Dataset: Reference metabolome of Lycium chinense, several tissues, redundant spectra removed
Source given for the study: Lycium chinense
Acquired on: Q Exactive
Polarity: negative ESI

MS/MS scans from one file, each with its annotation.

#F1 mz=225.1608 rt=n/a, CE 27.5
225.1608 100 C12H21N2O2- (precursor)
83.0503 85 C5H7O-
81.0346 17 C5H5O-
207.1502 10 C12H19N2O- (H2O lost)
-> C12H21N2O2-; most likely C12H22N2O2 as [M-H]-. No structure assigned.

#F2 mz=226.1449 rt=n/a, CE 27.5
226.1448 100 C12H20NO3- (precursor)
182.1549 52 C11H20NO- (CO2 lost)
58.0298 20 C2H4NO-
184.1342 15 C10H18NO2- (C2H2O lost)
183.1388 9 C11H19O2- (HNCO lost)
61.9882 5
183.1579 3
59.0137 3 C2H3O2-
165.1283 2 C11H17O- (CH3NO2 lost)
-> Composition C12H20NO3-; not identified further.

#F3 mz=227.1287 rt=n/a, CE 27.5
183.1389 100 C11H19O2- (CO2 lost)
165.1284 19 C11H17O- (CH2O3 lost)
227.1287 18 C12H19O4- (precursor)
184.1422 5
-> Composition C12H19O4-; not identified further. Likely class: Fatty Acyls.

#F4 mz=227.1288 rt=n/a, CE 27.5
227.1288 100 C12H19O4- (precursor)
183.1390 49 C11H19O2- (CO2 lost)
165.1285 33 C11H17O- (CH2O3 lost)
209.1182 29 C12H17O3- (H2O lost)
111.0818 6 C7H11O-
57.0344 3 C3H5O-
185.1333 2
83.0503 2 C5H7O-
-> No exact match. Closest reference: 5-(4-methyl-5-oxo-2H-furan-3-yl)pentanoic acid, CC1=C(CCCCC(=O)O)COC1=O ([M-H]- 197.0819), shifted by +30.0470 (+C2H6). Ion C12H19O4-, neutral C12H20O4. The scaffold is a hypothesis.

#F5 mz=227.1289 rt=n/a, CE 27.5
209.1182 100 C12H17O3- (H2O lost)
83.0502 8 C5H7O-
163.1129 7 C11H15O- (CH2O2 + H2O lost)
165.1282 6 C11H17O- (CH2O3 lost)
210.1213 6
183.1391 5 C11H19O2- (CO2 lost)
227.1287 5 C12H19O4- (precursor)
84.0216 5
-> Composition C12H19O4-; not identified further.

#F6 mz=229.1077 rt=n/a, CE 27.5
185.1181 100 C10H17O3- (CO2 lost)
229.1078 14 C11H17O5- (precursor)
167.1076 5 C10H15O2- (CH2O3 lost)
125.0973 5 C8H13O-
186.1218 5
201.1128 5
141.1283 5 C9H17O- (C2O4 lost)
-> C11H17O5-; most likely C11H18O5 as [M-H]-. No structure assigned.

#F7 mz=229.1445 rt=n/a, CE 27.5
229.1444 100 C12H21O4- (precursor)
211.1339 15 C12H19O3- (H2O lost)
169.1233 13 C10H17O2- (C2H4O2 lost)
193.1234 8 C12H17O2- (2 H2O lost)
181.1239 6 C11H17O2- (CH4O2 lost)
59.0139 6 C2H3O2-
201.1131 4 C10H17O4- (C2H4 lost)
199.1339 4 C11H19O3- (CH2O lost)
83.0502 2 C5H7O-
227.1288 1
167.1440 1 C11H19O- (CH2O3 lost)
141.0553 1 C7H9O3- (C5H12O lost)
159.0665 1 C7H11O4- (C5H10 lost)
183.1390 1 C11H19O2- (CH2O2 lost)
85.0660 1 C5H9O-
125.0971 1 C8H13O-
97.0658 1 C6H9O-
149.1331 1 C11H17- (CH4O4 lost)
-> Composition C12H21O4-; not identified further.

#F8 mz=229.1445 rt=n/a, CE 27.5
229.1443 100 C12H21O4- (precursor)
127.1129 5 C8H15O-
125.0973 5 C8H13O-
211.1339 5 C12H19O3- (H2O lost)
201.1131 4 C10H17O4- (C2H4 lost)
155.1441 2 C10H19O- (C2H2O3 lost)
57.0345 2 C3H5O-
209.1184 2
167.1438 2 C11H19O- (CH2O3 lost)
85.0659 2 C5H9O-
97.0661 1 C6H9O-
115.0765 1 C6H11O2-
71.0503 1 C4H7O-
83.0503 1 C5H7O-
165.1283 1 C11H17O- (CH2O2 + H2O lost)
84.0217 1
159.0660 1 C7H11O4- (C5H10 lost)
171.1027 1 C9H15O3- (C3H6O lost)
-> Composition C12H21O4-; not identified further.

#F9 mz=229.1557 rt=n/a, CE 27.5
229.1556 100 C11H21N2O3- (precursor)
130.0874 40 C6H12NO2- (C5H9NO lost)
185.1658 33 C10H21N2O- (CO2 lost)
115.0878 8 C5H11N2O-
186.1693 2
-> C11H21N2O3-; most likely C11H22N2O3 as [M-H]-. No structure assigned. Likely class: Carboxylic acids and derivatives.
Candidates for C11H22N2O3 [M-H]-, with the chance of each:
Valylleucine, CC(C)CC(NC(=O)C(N)C(C)C)C(=O)O 0.19
ValylIsoleucine, CCC(C)C(NC(=O)C(N)C(C)C)C(=O)O 0.10
none of these 0.71

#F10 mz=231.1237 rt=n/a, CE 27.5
171.1027 100 C9H15O3- (C2H4O2 lost)
231.1236 46 C11H19O5- (precursor)
59.0138 31 C2H3O2-
169.1234 28 C10H17O2- (CH2O3 lost)
213.1130 9 C11H17O4- (H2O lost)
-> Composition C11H19O5-; not identified further. Likely class: Hydroxy acids and derivatives.

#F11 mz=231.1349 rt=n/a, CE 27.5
187.1089 100 C8H15N2O3- (C2H4O lost)
130.0874 96 C6H12NO2-
143.1190 27 C7H15N2O- (C3H4O3 lost)
231.1352 21 C10H19N2O4- (precursor)
73.0406 15 C2H5N2O-
110.0612 9 C6H8NO-
113.0611 9 C6H9O2-
71.0136 7 C3H3O2-
72.9931 5 C2HO3-
139.0762 5 C8H11O2- (C2H8N2O2 lost)
59.0138 4 C2H3O2-
-> C10H19N2O4-; most likely C10H20N2O4 as [M-H]-. No structure assigned. Likely class: Carboxylic acids and derivatives.
Candidates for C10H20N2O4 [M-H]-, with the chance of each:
Threonylleucine, CC(C)CC(NC(=O)C(N)C(C)O)C(=O)O 0.30
Thr-Ile, CCC(C)C(NC(=O)C(N)C(C)O)C(=O)O 0.20
none of these 0.50

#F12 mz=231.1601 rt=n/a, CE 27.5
231.1600 100 C12H23O4- (precursor)
213.1496 5 C12H21O3- (H2O lost)
171.1028 4 C9H15O3- (C3H8O lost)
229.1449 3
127.1128 3 C8H15O-
57.0344 1 C3H5O-
155.1439 1 C10H19O- (C2H4O3 lost)
71.0137 1 C3H3O2-
-> C12H23O4-; most likely C12H24O4 as [M-H]-. No structure assigned.
Candidates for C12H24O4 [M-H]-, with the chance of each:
9,10-dihydroxydodecanoic acid, CCC(O)C(O)CCCCCCCC(=O)O 0.22
O=C(O)CCCCCCCC(O)CCCO (in silico) 0.13
9,11-dihydroxydodecanoic acid, CC(O)CC(O)CCCCCCCC(=O)O 0.08
none of these 0.57

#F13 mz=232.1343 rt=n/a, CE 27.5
232.1342 100 C14H18NO2- (precursor)
128.0718 83 C6H10NO2-
59.0138 47 C2H3O2-
91.0552 7 C7H7-
93.0346 5 C6H5O-
204.1393 4 C13H18NO- (CO lost)
137.8982 4
173.0452 4
61.9883 4
100.0769 4 C5H10NO-
75.0086 4
-> C14H18NO2-; most likely C14H19NO2 as [M-H]-. No structure assigned.
Candidates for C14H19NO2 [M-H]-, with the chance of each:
3-methyl-2-oxo-N-(2-phenylethyl)pentanamide, CCC(C)C(=O)C(=O)NCCc1ccccc1 0.10
none of these 0.90

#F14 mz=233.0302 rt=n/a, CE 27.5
59.0138 100 C2H3O2-
71.0138 28 C3H3O2-
61.9882 25
129.0192 15 C5H5O4-
111.0090 13 C5H3O3-
173.0451 11
99.0086 10 C4H3O3-
145.0085 9
93.0346 8 C6H5O-
136.9400 8
115.0037 8 C4H3O4-
96.9599 8
78.9590 7
83.0137 7 C4H3O2-
96.9695 6
57.0347 6 C3H5O-
85.0297 6 C4H5O2-
101.0243 6 C4H5O3-
-> Composition C8H9O8-; not identified further.

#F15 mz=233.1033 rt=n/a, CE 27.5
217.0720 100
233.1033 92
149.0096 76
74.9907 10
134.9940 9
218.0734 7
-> Unassigned.

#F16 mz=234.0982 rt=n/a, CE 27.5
59.0138 100 C2H3O2-
61.9883 14
136.9404 12
78.9592 8
71.0139 5 C3H3O2-
96.9600 5
-> Composition C9H16NO6-; not identified further.

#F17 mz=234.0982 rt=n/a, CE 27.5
59.0138 100 C2H3O2-
133.0142 88 C4H5O5-
115.0038 47 C4H3O4-
61.9883 43
149.0454 21 C5H9O5- (C4H7NO lost)
71.0137 17 C3H3O2-
75.0087 9 C2H3O3-
72.9931 7 C2HO3-
191.9461 7
133.0503 7 C5H9O4-
135.9565 7
89.0244 4 C3H5O3-
78.9588 4
173.9880 4
-> Composition C9H16NO6-; not identified further.

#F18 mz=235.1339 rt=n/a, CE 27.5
59.0138 100 C2H3O2-
235.1339 41 C14H19O3- (precursor)
163.1129 38 C11H15O- (C3H4O2 lost)
191.1442 18 C13H19O- (CO2 lost)
217.1233 4 C14H17O2- (H2O lost)
-> Composition C14H19O3-; not identified further.

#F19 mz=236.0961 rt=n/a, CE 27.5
79.9574 100
236.0960 71 C9H18NO4S- (precursor)
172.1344 14 C9H18NO2- (O2S lost)
126.1290 6 C8H16N-
-> C9H18NO4S-; most likely C9H19NO4S as [M-H]-. No structure assigned.
Candidates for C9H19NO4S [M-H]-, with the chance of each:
(dibutylamino)-oxomethanesulfonic acid, CCCCN(CCCC)C(=O)S(=O)(=O)O 0.11
none of these 0.89

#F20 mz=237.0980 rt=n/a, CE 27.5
101.0244 100 C4H5O3-
71.0138 91 C3H3O2-
59.0138 76 C2H3O2-
85.0295 50 C4H5O2-
73.0295 40 C3H5O2-
113.0245 36 C5H5O3-
161.0455 35 C6H9O5- (C3H8O2 lost)
237.0981 20 C9H17O7- (precursor)
83.0139 20 C4H3O2-
99.0088 15 C4H3O3-
89.0245 12 C3H5O3-
55.0188 11 C3H3O-
159.0299 10 C6H7O5- (C3H10O2 lost)
57.0345 7 C3H5O-
87.0087 7 C3H3O3-
95.0138 7 C5H3O2-
75.0087 5 C2H3O3-
72.9930 4 C2HO3-
-> Composition C9H17O7-; not identified further.

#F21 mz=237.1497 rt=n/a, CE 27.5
237.1495 100 C14H21O3- (precursor)
59.0138 96 C2H3O2-
57.0345 44 C3H5O-
71.0138 29 C3H3O2-
165.1284 15 C11H17O- (C3H4O2 lost)
193.1598 14 C13H21O- (CO2 lost)
129.0557 11 C6H9O3-
219.1389 6 C14H19O2- (H2O lost)
101.0243 4 C4H5O3-
83.0503 4 C5H7O-
-> Composition C14H21O3-; not identified further.

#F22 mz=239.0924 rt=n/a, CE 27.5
59.0138 100 C2H3O2-
195.1025 37 C11H15O3- (CO2 lost)
239.0925 20 C12H15O5- (precursor)
141.0556 11 C7H9O3- (C5H6O2 lost)
97.0658 4 C6H9O-
-> C12H15O5-; most likely C12H16O5 as [M-H]-. No structure assigned.
Candidates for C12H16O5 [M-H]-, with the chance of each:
O=C(O)CC=CCC1C(=O)CCC1CC(=O)O (in silico) 0.12
2-carboxyethyl-5-furanpentanoic acid, O=C(O)CCCCc1ccc(CCC(=O)O)o1 0.07
O=C(O)CC1CCC2OC3CC2(CCC3=O)O1 0.07
O=C(O)CC1CCC2OC3CC2(CC2OC23)O1 0.05
3-methyl-5-carboxypropyl-2-furanpropanoic acid, Cc1cc(CCCC(=O)O)oc1CCC(=O)O 0.03
none of these 0.66

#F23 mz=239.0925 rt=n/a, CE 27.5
59.0138 100 C2H3O2-
195.1026 36 C11H15O3- (CO2 lost)
239.0923 25 C12H15O5- (precursor)
141.0558 10
-> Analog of 12-hydroxyjasmonic acid (O=C(O)CC1CCC(=O)C1CC=CCCO); mass difference +13.9793, +O -H2. Formula C12H16O5, [M-H]-. The link is tentative.

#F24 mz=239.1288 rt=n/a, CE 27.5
195.1389 100 C12H19O2- (CO2 lost)
239.1286 9 C13H19O4- (precursor)
196.1423 5
-> C13H19O4-; most likely C13H20O4 as [M-H]-. No structure assigned.

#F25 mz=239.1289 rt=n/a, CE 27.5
195.1390 100 C12H19O2- (CO2 lost)
154.0636 32 C8H10O3-•
139.0401 15 C7H7O3-
167.1442 11 C11H19O- (C2O3 lost)
101.0608 8 C5H9O2-
109.0657 5 C7H9O-
179.1077 5 C11H15O2- (C2H4O2 lost)
239.1289 5 C13H19O4- (precursor)
111.0817 5 C7H11O-
-> C13H19O4-; most likely C13H20O4 as [M-H]-. No structure assigned.
Candidates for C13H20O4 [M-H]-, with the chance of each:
CC(C)CC(=O)C1=C(O)C(CC(C)C)OC1=O 0.07
CC(C)(C)C(=O)C1(O)OC(=O)C=C1C(C)(C)C (in silico) 0.07
none of these 0.86

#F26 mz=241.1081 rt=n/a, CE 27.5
197.1182 100 C11H17O3- (CO2 lost)
241.1080 77 C12H17O5- (precursor)
179.1077 6 C11H15O2- (CH2O3 lost)
198.1212 5
-> C12H17O5-; most likely C12H18O5 as [M-H]-. No structure assigned.

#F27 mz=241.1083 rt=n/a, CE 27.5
197.1182 100 C11H17O3- (CO2 lost)
241.1082 61 C12H17O5- (precursor)
179.1077 7 C11H15O2- (CH2O3 lost)
198.1214 4
153.1283 4 C10H17O- (C2O4 lost)
-> C12H17O5-; most likely C12H18O5 as [M-H]-. No structure assigned.

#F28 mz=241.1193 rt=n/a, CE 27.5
241.1194 100 C11H17N2O4- (precursor)
197.1301 56 C10H17N2O2- (CO2 lost)
112.0767 23 C6H10NO-
179.1188 21 C10H15N2O- (CH2O3 lost)
82.0298 19 C4H4NO-
223.1086 16 C11H15N2O3- (H2O lost)
127.0514 14 C5H7N2O2-
141.1034 13 C7H13N2O-
130.0873 7 C6H12NO2-
101.0722 5 C4H9N2O-
84.0455 4 C4H6NO-
112.0405 4 C5H6NO2-
70.0297 3 C3H4NO-
109.0408 3 C5H5N2O-
58.0297 2 C2H4NO-
95.0503 2 C6H7O-
-> C11H17N2O4-; most likely C11H18N2O4 as [M-H]-. No structure assigned.
Candidates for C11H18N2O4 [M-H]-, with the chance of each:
CCC(CNC(=O)C1CCC(=O)N1)CC(=O)O 0.05
6-[(5-oxopyrrolidine-2-carbonyl)amino]hexanoic acid, O=C(O)CCCCCNC(=O)C1CCC(=O)N1 0.05
5-[(5-oxopyrrolidine-2-carbonyl)amino]hexanoic acid, CC(CCCC(=O)O)NC(=O)C1CCC(=O)N1 0.04
none of these 0.86

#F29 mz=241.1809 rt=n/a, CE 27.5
241.1809 100 C14H25O3- (precursor)
223.1705 7 C14H23O2- (H2O lost)
71.0501 6 C4H7O-
61.9883 5
57.0345 4 C3H5O-
85.0659 4 C5H9O-
59.0137 4 C2H3O2-
184.0019 4
239.1648 3
195.1758 2 C13H23O- (CH2O2 lost)
167.1438 2 C11H19O- (C3H6O2 lost)
153.1284 2 C10H17O- (C4H8O2 lost)
115.0401 1 C5H7O3-
87.0452 1 C4H7O2-
118.9181 1
70.9670 1
103.9204 1
197.1545 1 C12H21O2- (C2H4O lost)
-> Composition C14H25O3-; not identified further.
